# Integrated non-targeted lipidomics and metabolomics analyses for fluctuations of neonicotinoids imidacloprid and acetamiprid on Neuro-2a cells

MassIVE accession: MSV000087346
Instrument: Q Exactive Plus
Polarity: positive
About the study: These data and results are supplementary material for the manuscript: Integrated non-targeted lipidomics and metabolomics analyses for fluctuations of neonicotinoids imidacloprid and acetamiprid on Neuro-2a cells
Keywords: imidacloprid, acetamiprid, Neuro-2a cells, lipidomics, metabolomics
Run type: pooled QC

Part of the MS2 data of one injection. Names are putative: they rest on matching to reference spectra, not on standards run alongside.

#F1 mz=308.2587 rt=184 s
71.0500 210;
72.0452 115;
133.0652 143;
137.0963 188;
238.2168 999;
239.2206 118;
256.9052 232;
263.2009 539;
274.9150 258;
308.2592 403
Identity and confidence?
The ion is C19H34NO2+.
Annotated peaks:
  71.0500 C4H7O+
  72.0452 C3H6NO+
  133.0652 C9H9O+
  137.0963 C9H13O+
  238.2168 C15H28NO+ (loss of C4H6O)
  263.2009 C17H27O2+ (loss of C2H7N)
  308.2592 precursor

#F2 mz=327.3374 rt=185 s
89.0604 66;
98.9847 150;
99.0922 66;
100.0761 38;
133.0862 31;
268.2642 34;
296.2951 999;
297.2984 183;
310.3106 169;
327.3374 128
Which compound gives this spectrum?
Ion C20H43N2O+, likely [M+H]+ of C20H42N2O; structure open.
Annotated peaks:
  99.0922 C5H11N2+
  296.2951 C19H38NO+ (loss of CH5N)
  310.3106 C20H40NO+ (loss of NH3)
  327.3374 precursor
Chance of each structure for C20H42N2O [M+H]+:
  N-[3-(methylamino)propyl]hexadecanamide, CCCCCCCCCCCCCCCC(=O)NCCCNC, p=24%
  CCCCCCCCCCCCCCCC(=O)N(C)CCCN (in silico), p=3%
  other, p=73%

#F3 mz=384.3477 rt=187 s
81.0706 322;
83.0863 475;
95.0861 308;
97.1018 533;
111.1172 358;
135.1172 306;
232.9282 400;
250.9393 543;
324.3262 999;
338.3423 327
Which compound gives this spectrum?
The ion is C23H46NO3+.
Annotated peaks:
  81.0706 C6H9+
  83.0863 C6H11+
  95.0861 C7H11+
  97.1018 C7H13+
  111.1172 C8H15+
  135.1172 C10H15+
  324.3262 C21H42NO+ (loss of C2H4O2)
  338.3423 C22H44NO+ (loss of CH2O2)

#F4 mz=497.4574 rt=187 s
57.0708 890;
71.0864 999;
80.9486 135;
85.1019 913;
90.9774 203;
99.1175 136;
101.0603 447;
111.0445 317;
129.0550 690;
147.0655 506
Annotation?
Ion C31H61O4+; neutral C31H60O4, RDBE 2; structure open.
Annotated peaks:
  57.0708 C4H9+
  71.0864 C5H11+
  85.1019 C6H13+
  99.1175 C7H15+
  101.0603 C5H9O2+
  111.0445 C6H7O2+
  129.0550 C6H9O3+
  147.0655 C6H11O4+

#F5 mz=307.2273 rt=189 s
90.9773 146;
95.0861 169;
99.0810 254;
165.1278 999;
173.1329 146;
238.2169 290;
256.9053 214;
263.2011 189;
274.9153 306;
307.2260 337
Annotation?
The ion is C19H31O3+.
Annotated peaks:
  95.0861 C7H11+
  99.0810 C6H11O+
  165.1278 C11H17O+
  173.1329 C13H17+
  263.2011 C17H27O2+ (loss of C2H4O)
  307.2260 precursor

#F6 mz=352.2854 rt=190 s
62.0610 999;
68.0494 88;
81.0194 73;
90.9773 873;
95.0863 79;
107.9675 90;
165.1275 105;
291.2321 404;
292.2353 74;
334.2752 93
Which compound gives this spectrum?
Ion C21H38NO3+, likely [M+H]+ of C21H37NO3; structure open.
Annotated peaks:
  62.0610 C2H8NO+
  68.0494 C4H6N+
  95.0863 C7H11+
  165.1275 C11H17O+
  291.2321 C19H31O2+ (loss of C2H7NO)
  334.2752 C21H36NO2+ (loss of H2O)

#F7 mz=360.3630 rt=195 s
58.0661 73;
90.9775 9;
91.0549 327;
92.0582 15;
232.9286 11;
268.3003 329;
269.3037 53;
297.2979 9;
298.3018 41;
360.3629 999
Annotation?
Cetalkonium, CCCCCCCCCCCCCCCC[N+](C)(C)Cc1ccccc1 or a close isomer (C25H46N, [M]+). Likely class: Benzene and substituted derivatives.
Annotated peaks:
  58.0661 C3H8N+
  91.0549 C7H7+
  268.3003 C18H38N+ (loss of C7H8)
  360.3629 precursor
Chance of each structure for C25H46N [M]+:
  Cetalkonium, CCCCCCCCCCCCCCCC[N+](C)(C)Cc1ccccc1, p=95%
  other, p=5%

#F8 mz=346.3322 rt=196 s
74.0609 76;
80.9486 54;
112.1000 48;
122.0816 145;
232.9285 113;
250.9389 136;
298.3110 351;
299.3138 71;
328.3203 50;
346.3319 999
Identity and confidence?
The ion is C20H44NO3+.
Annotated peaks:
  74.0609 C3H8NO+
  122.0816 C4H12NO3+
  298.3110 C19H40NO+ (loss of CH4O2)
  346.3319 precursor
Chance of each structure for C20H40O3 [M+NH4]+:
  Glycol stearate, CCCCCCCCCCCCCCCCCC(=O)OCCO, p=25%
  other, p=75%

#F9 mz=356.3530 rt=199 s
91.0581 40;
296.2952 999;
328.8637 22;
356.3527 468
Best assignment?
The ion is C22H46NO2+.
Annotated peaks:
  296.2952 C19H38NO+ (loss of C3H8O)
  356.3527 precursor

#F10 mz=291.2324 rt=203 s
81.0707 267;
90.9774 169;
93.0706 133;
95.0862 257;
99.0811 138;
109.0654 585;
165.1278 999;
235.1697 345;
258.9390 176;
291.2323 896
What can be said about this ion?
The ion is C19H31O2+.
Annotated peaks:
  81.0707 C6H9+
  93.0706 C7H9+
  95.0862 C7H11+
  99.0811 C6H11O+
  109.0654 C7H9O+
  165.1278 C11H17O+
  235.1697 C15H23O2+ (loss of C4H8)
  291.2323 precursor

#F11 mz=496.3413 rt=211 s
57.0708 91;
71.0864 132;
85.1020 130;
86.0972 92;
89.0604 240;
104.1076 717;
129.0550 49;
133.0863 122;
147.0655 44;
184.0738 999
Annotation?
LPC 16:0, C24H50NO7P, [M+H]+; lysophosphatidylcholine by its class-specific fragments. Branching and the place of the chain on the backbone are not determined.
Annotated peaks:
  57.0708 C4H9+
  71.0864 C5H11+
  85.1020 C6H13+
  86.0972 C5H12N+
  104.1076 C5H14NO+
  129.0550 C6H9O3+
  147.0655 C6H11O4+
  184.0738 C5H15NO4P+

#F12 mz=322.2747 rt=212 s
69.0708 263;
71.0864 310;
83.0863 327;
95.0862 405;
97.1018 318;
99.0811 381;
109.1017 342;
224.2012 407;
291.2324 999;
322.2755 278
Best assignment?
Ion C20H36NO2+, likely [M+H]+ of C20H35NO2; structure open. Likely class: Fatty Acyls.
Annotated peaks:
  69.0708 C5H9+
  71.0864 C5H11+
  83.0863 C6H11+
  95.0862 C7H11+
  97.1018 C7H13+
  99.0811 C6H11O+
  109.1017 C8H13+
  224.2012 C14H26NO+ (loss of C6H10O)
  291.2324 C19H31O2+ (loss of CH5N)
  322.2755 precursor
Chance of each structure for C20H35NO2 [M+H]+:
  CCCCCc1cc(C)c(CCCCCCCCC(=O)NC)o1 (in silico), p=10%
  other, p=90%

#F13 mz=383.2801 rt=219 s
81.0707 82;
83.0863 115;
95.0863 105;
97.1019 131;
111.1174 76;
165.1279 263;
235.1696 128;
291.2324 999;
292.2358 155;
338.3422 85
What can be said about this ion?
Ion C22H39O5+, likely [M+H]+ of C22H38O5; structure open. Likely class: Fatty Acyls.
Annotated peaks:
  81.0707 C6H9+
  83.0863 C6H11+
  95.0863 C7H11+
  97.1019 C7H13+
  111.1174 C8H15+
  165.1279 C11H17O+
  235.1696 C15H23O2+
  291.2324 C19H31O2+ (loss of C3H8O3)
Chance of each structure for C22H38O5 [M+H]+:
  CCCCCc1cc(C)c(CCCCCCCCC(=O)OCC(O)CO)o1 (in silico), p=8%
  CCCCc1oc(CCCCCCCCC(=O)OCC(O)CO)c(C)c1C (in silico), p=4%
  other, p=88%

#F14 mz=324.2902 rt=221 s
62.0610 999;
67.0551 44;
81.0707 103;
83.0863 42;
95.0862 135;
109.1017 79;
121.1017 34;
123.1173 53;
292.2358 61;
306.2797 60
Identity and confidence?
[M+H]+ of NAE 18:2, C20H37NO2.
Annotated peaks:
  62.0610 C2H8NO+
  67.0551 C5H7+
  81.0707 C6H9+
  83.0863 C6H11+
  95.0862 C7H11+
  109.1017 C8H13+
  306.2797 C20H36NO+ (loss of H2O)

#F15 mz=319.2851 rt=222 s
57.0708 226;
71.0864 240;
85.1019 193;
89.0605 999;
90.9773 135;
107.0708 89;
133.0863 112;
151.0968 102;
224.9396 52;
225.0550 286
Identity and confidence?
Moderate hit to Triethylene Glycol Monododecyl Ether, CCCCCCCCCCCCOCCOCCOCCO; C18H38O4 as [M+H]+. The formula is firmer than the structure. Chain isomers are possible.
Annotated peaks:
  57.0708 C4H9+
  71.0864 C5H11+
  85.1019 C6H13+
  107.0708 C4H11O3+
  151.0968 C6H15O4+

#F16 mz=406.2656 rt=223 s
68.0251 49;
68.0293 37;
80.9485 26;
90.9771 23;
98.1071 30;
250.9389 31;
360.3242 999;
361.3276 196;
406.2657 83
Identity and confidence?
No annotation.

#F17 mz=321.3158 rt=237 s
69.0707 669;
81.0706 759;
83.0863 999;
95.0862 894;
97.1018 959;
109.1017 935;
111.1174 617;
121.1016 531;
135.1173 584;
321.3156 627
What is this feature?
The ion is C22H41O+.
Annotated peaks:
  69.0707 C5H9+
  81.0706 C6H9+
  83.0863 C6H11+
  95.0862 C7H11+
  97.1018 C7H13+
  109.1017 C8H13+
  111.1174 C8H15+
  121.1016 C9H13+
  135.1173 C10H15+
  321.3156 precursor

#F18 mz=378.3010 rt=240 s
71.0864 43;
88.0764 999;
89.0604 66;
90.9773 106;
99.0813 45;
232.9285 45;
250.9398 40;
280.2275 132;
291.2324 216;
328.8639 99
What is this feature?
The ion is C23H40NO3+.
Annotated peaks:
  71.0864 C5H11+
  88.0764 C4H10NO+
  99.0813 C6H11O+
  280.2275 C17H30NO2+ (loss of C6H10O)
  291.2324 C19H31O2+ (loss of C4H9NO)

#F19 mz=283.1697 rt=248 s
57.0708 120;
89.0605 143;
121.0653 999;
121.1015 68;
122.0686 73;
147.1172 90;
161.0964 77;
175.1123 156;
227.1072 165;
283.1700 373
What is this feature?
The ion is C19H23O2+.
Annotated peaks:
  57.0708 C4H9+
  121.0653 C8H9O+
  121.1015 C9H13+
  147.1172 C11H15+
  161.0964 C11H13O+
  175.1123 C12H15O+
  227.1072 C15H15O2+ (loss of C4H8)
  283.1700 precursor

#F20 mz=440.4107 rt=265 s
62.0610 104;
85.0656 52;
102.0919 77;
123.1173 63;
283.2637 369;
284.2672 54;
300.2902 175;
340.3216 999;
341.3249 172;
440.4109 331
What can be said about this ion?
Ion C27H54NO3+, likely [M+H]+ of C27H53NO3; structure open. Likely class: Fatty Acyls.
Annotated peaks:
  62.0610 C2H8NO+
  85.0656 C5H9O+
  102.0919 C5H12NO+
  283.2637 C18H35O2+
  300.2902 C18H38NO2+
  340.3216 C21H42NO2+
  440.4109 precursor
Chance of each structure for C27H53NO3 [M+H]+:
  CCCCCCCCCCCCCCCC(=O)OCCN1C(C)(C)CC(O)CC1(C)C (in silico), p=20%
  other, p=80%
